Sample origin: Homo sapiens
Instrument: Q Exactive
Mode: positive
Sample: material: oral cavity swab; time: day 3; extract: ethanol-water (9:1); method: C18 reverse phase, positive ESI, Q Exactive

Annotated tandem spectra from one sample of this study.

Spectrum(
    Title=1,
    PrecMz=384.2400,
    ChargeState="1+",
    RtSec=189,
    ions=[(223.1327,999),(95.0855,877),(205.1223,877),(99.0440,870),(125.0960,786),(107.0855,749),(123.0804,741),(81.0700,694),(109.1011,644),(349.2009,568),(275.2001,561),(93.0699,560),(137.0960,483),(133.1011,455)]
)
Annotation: Ion C20H34NO6+, likely [M+NH4]+ of C20H30O6; structure open.
Fragment ions: 349.2009: C20H29O5+ | 275.2001: C18H27O2+ | 223.1327: C13H19O3+ | 205.1223: C13H17O2+ | 137.0960: C9H13O+ | 133.1011: C10H13+ | 109.1011: C8H13+ | 107.0855: C8H11+ | 99.0440: C5H7O2+ | 95.0855: C7H11+ | 93.0699: C7H9+ | 81.0700: C6H9+

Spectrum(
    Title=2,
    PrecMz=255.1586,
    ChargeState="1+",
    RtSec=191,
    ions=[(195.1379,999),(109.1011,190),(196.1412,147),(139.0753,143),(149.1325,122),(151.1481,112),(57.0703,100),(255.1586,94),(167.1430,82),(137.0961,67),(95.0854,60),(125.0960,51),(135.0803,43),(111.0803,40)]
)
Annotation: Composition C14H23O4+; not identified further.
Fragment ions: 255.1586: precursor | 195.1379: C12H19O2+ | 167.1430: C11H19O+ | 151.1481: C11H19+ | 149.1325: C11H17+ | 139.0753: C8H11O2+ | 137.0961: C9H13O+ | 111.0803: C7H11O+ | 109.1011: C8H13+ | 95.0854: C7H11+ | 57.0703: C4H9+

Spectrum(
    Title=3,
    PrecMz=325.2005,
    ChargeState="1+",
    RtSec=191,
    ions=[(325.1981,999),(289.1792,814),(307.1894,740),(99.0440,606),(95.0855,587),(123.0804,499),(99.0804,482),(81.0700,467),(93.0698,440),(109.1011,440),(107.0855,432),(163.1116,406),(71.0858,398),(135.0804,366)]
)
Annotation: Unassigned.

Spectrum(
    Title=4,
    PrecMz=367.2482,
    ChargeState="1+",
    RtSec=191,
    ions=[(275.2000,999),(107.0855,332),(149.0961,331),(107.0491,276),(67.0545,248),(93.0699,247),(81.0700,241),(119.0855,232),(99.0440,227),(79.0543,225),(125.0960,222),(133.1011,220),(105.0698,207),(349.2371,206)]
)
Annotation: Composition C21H35O5+; not identified further.
Fragment ions: 349.2371: C21H33O4+ | 275.2000: C18H27O2+ | 149.0961: C10H13O+ | 133.1011: C10H13+ | 119.0855: C9H11+ | 107.0855: C8H11+ | 107.0491: C7H7O+ | 105.0698: C8H9+ | 99.0440: C5H7O2+ | 93.0699: C7H9+ | 81.0700: C6H9+ | 79.0543: C6H7+ | 67.0545: C5H7+

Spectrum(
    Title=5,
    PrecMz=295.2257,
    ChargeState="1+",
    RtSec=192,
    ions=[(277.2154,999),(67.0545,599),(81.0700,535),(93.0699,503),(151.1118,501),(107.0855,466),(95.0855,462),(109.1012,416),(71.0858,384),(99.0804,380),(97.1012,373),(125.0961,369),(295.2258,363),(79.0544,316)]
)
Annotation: Composition C18H31O3+; not identified further.
Fragment ions: 295.2258: precursor | 277.2154: C18H29O2+ | 151.1118: C10H15O+ | 109.1012: C8H13+ | 107.0855: C8H11+ | 99.0804: C6H11O+ | 97.1012: C7H13+ | 95.0855: C7H11+ | 93.0699: C7H9+ | 81.0700: C6H9+ | 79.0544: C6H7+ | 71.0858: C5H11+ | 67.0545: C5H7+

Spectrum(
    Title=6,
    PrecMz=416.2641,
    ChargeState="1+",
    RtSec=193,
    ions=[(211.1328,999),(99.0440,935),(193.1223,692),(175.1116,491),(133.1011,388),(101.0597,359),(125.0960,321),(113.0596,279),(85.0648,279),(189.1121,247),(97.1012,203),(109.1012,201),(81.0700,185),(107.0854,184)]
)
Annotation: Ion C21H38NO7+, likely [M+NH4]+ of C21H34O7; structure open.
Fragment ions: 211.1328: C12H19O3+ | 193.1223: C12H17O2+ | 189.1121: C9H17O4+ | 175.1116: C12H15O+ | 133.1011: C10H13+ | 113.0596: C6H9O2+ | 109.1012: C8H13+ | 107.0854: C8H11+ | 101.0597: C5H9O2+ | 99.0440: C5H7O2+ | 97.1012: C7H13+ | 85.0648: C5H9O+ | 81.0700: C6H9+

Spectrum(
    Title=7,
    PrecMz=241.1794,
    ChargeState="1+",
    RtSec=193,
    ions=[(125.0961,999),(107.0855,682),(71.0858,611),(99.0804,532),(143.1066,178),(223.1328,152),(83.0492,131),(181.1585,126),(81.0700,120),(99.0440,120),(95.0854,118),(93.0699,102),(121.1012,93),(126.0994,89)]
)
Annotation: Ion C14H25O3+, likely [M+H]+ of C14H24O3; structure open.
Fragment ions: 181.1585: C12H21O+ | 143.1066: C8H15O2+ | 107.0855: C8H11+ | 99.0804: C6H11O+ | 99.0440: C5H7O2+ | 95.0854: C7H11+ | 93.0699: C7H9+ | 83.0492: C5H7O+ | 81.0700: C6H9+ | 71.0858: C5H11+

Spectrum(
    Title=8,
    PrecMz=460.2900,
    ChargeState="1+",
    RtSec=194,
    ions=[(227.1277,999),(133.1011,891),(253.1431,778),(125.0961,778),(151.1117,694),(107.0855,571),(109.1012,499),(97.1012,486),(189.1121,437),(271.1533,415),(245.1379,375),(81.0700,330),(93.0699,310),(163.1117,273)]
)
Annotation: Ion C23H42NO8+, likely [M+NH4]+ of C23H38O8; structure open.
Fragment ions: 271.1533: C14H23O5+ | 253.1431: C14H21O4+ | 245.1379: C12H21O5+ | 227.1277: C12H19O4+ | 189.1121: C9H17O4+ | 163.1117: C11H15O+ | 151.1117: C10H15O+ | 133.1011: C10H13+ | 109.1012: C8H13+ | 107.0855: C8H11+ | 97.1012: C7H13+ | 93.0699: C7H9+ | 81.0700: C6H9+

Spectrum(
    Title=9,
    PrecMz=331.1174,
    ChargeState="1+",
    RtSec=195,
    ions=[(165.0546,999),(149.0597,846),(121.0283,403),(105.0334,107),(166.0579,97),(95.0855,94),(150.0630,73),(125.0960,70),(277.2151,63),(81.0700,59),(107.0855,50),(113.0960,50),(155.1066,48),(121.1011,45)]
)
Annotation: Ion C18H19O6+, likely [M+H]+ of C18H18O6; structure open.
Possible structures for C18H18O6 [M+H]+ (probability): O=C(OCCOCCOC(=O)c1ccc(O)cc1)c1ccccc1 (in silico), p=15% | O=C(OCCOCCOC(=O)c1ccccc1O)c1ccccc1 (in silico), p=3% | none of these, p=82%
Fragment ions: 165.0546: C9H9O3+ | 149.0597: C9H9O2+ | 121.0283: C7H5O2+ | 113.0960: C7H13O+ | 107.0855: C8H11+ | 105.0334: C7H5O+ | 95.0855: C7H11+ | 81.0700: C6H9+

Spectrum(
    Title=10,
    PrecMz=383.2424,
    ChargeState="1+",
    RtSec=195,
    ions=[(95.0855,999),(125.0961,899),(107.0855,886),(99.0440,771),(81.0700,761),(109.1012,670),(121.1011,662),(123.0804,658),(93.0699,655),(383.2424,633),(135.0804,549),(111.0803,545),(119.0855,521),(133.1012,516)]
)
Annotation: Best ion formula, uncertain: C21H35O6+.
Fragment ions: 383.2424: precursor | 133.1012: C10H13+ | 119.0855: C9H11+ | 111.0803: C7H11O+ | 109.1012: C8H13+ | 107.0855: C8H11+ | 99.0440: C5H7O2+ | 95.0855: C7H11+ | 93.0699: C7H9+ | 81.0700: C6H9+

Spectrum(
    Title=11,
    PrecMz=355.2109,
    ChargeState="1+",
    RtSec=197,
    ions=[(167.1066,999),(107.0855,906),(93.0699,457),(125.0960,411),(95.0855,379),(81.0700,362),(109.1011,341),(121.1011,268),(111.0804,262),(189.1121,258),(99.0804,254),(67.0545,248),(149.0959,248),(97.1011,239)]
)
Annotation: Ion C19H31O6+, likely [M+H]+ of C19H30O6; structure open.
Fragment ions: 189.1121: C9H17O4+ | 167.1066: C10H15O2+ | 149.0959: C10H13O+ | 111.0804: C7H11O+ | 109.1011: C8H13+ | 107.0855: C8H11+ | 99.0804: C6H11O+ | 97.1011: C7H13+ | 95.0855: C7H11+ | 93.0699: C7H9+ | 81.0700: C6H9+ | 67.0545: C5H7+

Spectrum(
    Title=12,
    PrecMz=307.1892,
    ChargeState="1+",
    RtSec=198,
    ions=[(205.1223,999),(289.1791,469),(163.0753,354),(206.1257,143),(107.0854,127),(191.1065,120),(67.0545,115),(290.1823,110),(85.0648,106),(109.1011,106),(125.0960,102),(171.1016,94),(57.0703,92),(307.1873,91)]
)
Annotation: Composition C18H27O4+; not identified further.
Fragment ions: 307.1873: precursor | 289.1791: C18H25O3+ | 205.1223: C13H17O2+ | 191.1065: C12H15O2+ | 171.1016: C9H15O3+ | 163.0753: C10H11O2+ | 109.1011: C8H13+ | 107.0854: C8H11+ | 85.0648: C5H9O+ | 67.0545: C5H7+ | 57.0703: C4H9+

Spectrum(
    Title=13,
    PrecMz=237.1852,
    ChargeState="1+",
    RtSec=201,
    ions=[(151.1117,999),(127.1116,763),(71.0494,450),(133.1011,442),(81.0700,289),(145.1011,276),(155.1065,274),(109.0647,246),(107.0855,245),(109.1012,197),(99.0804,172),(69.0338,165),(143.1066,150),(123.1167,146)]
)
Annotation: Composition C15H25O2+; not identified further.
Fragment ions: 155.1065: C9H15O2+ | 151.1117: C10H15O+ | 143.1066: C8H15O2+ | 133.1011: C10H13+ | 127.1116: C8H15O+ | 123.1167: C9H15+ | 109.1012: C8H13+ | 109.0647: C7H9O+ | 107.0855: C8H11+ | 99.0804: C6H11O+ | 81.0700: C6H9+ | 71.0494: C4H7O+ | 69.0338: C4H5O+

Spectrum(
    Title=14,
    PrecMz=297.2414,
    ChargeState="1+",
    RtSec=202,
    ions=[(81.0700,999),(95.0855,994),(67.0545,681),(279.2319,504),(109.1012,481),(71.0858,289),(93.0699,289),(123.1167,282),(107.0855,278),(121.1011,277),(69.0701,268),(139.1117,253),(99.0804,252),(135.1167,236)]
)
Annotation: Composition C18H33O3+; not identified further.
Fragment ions: 279.2319: C18H31O2+ | 139.1117: C9H15O+ | 135.1167: C10H15+ | 123.1167: C9H15+ | 109.1012: C8H13+ | 107.0855: C8H11+ | 99.0804: C6H11O+ | 95.0855: C7H11+ | 93.0699: C7H9+ | 81.0700: C6H9+ | 71.0858: C5H11+ | 69.0701: C5H9+ | 67.0545: C5H7+

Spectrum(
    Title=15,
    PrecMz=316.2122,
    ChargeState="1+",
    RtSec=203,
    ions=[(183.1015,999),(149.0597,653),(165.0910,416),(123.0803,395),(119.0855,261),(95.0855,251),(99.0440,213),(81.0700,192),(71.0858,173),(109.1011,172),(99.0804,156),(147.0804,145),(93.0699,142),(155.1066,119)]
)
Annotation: Ion C16H30NO5+, likely [M+NH4]+ of C16H26O5; structure open.
Fragment ions: 183.1015: C10H15O3+ | 165.0910: C10H13O2+ | 155.1066: C9H15O2+ | 149.0597: C9H9O2+ | 147.0804: C10H11O+ | 119.0855: C9H11+ | 109.1011: C8H13+ | 99.0804: C6H11O+ | 99.0440: C5H7O2+ | 95.0855: C7H11+ | 93.0699: C7H9+ | 81.0700: C6H9+ | 71.0858: C5H11+

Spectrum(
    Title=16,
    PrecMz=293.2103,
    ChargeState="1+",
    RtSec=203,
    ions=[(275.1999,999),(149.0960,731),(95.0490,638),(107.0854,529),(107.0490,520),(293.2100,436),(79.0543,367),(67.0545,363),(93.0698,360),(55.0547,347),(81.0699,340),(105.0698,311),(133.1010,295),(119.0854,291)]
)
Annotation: Composition C18H29O3+; not identified further.
Fragment ions: 293.2100: precursor | 275.1999: C18H27O2+ | 149.0960: C10H13O+ | 133.1010: C10H13+ | 119.0854: C9H11+ | 107.0854: C8H11+ | 107.0490: C7H7O+ | 105.0698: C8H9+ | 95.0490: C6H7O+ | 93.0698: C7H9+ | 81.0699: C6H9+ | 79.0543: C6H7+ | 67.0545: C5H7+ | 55.0547: C4H7+

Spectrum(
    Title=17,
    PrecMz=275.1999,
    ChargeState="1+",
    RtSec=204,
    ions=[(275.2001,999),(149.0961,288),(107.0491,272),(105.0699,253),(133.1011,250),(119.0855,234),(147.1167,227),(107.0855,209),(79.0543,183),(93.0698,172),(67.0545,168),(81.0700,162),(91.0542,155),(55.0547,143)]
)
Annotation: Composition C18H27O2+; not identified further. Class: Fatty Acyls. May be an in-source fragment.
Fragment ions: 275.2001: precursor | 149.0961: C10H13O+ | 147.1167: C11H15+ | 133.1011: C10H13+ | 119.0855: C9H11+ | 107.0855: C8H11+ | 107.0491: C7H7O+ | 105.0699: C8H9+ | 93.0698: C7H9+ | 91.0542: C7H7+ | 81.0700: C6H9+ | 79.0543: C6H7+ | 67.0545: C5H7+ | 55.0547: C4H7+

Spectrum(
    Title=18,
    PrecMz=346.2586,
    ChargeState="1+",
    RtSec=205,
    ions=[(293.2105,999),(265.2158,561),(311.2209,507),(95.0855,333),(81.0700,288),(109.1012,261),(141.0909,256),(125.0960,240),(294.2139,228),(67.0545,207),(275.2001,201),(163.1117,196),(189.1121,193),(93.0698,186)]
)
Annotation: Ion C18H36NO5+, likely [M+NH4]+ of C18H32O5; structure open.
Fragment ions: 311.2209: C18H31O4+ | 293.2105: C18H29O3+ | 275.2001: C18H27O2+ | 265.2158: C17H29O2+ | 189.1121: C9H17O4+ | 163.1117: C11H15O+ | 141.0909: C8H13O2+ | 109.1012: C8H13+ | 95.0855: C7H11+ | 93.0698: C7H9+ | 81.0700: C6H9+ | 67.0545: C5H7+

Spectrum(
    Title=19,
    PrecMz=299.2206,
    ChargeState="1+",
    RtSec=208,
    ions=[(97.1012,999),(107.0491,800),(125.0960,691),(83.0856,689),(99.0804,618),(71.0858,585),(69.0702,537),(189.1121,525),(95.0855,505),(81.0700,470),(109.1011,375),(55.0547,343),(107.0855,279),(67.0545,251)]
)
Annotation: Level 3: related to FA 18:2;O, with +O -CH2 (+1.9793 Da). 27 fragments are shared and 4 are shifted. That gives C17H30O4 ([M+H]+). The scaffold is a hypothesis.
Fragment ions: 189.1121: C9H17O4+ | 109.1011: C8H13+ | 107.0855: C8H11+ | 107.0491: C7H7O+ | 99.0804: C6H11O+ | 97.1012: C7H13+ | 95.0855: C7H11+ | 83.0856: C6H11+ | 81.0700: C6H9+ | 71.0858: C5H11+ | 69.0702: C5H9+ | 67.0545: C5H7+ | 55.0547: C4H7+

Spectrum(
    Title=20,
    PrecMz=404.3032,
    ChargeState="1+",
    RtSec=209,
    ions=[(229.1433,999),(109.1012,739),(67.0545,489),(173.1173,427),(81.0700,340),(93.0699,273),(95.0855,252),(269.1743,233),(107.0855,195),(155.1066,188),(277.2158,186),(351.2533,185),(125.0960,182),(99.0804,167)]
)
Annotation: Ion C21H42NO6+, likely [M+NH4]+ of C21H38O6; structure open.
Fragment ions: 351.2533: C21H35O4+ | 277.2158: C18H29O2+ | 229.1433: C12H21O4+ | 173.1173: C9H17O3+ | 155.1066: C9H15O2+ | 109.1012: C8H13+ | 107.0855: C8H11+ | 99.0804: C6H11O+ | 95.0855: C7H11+ | 93.0699: C7H9+ | 81.0700: C6H9+ | 67.0545: C5H7+
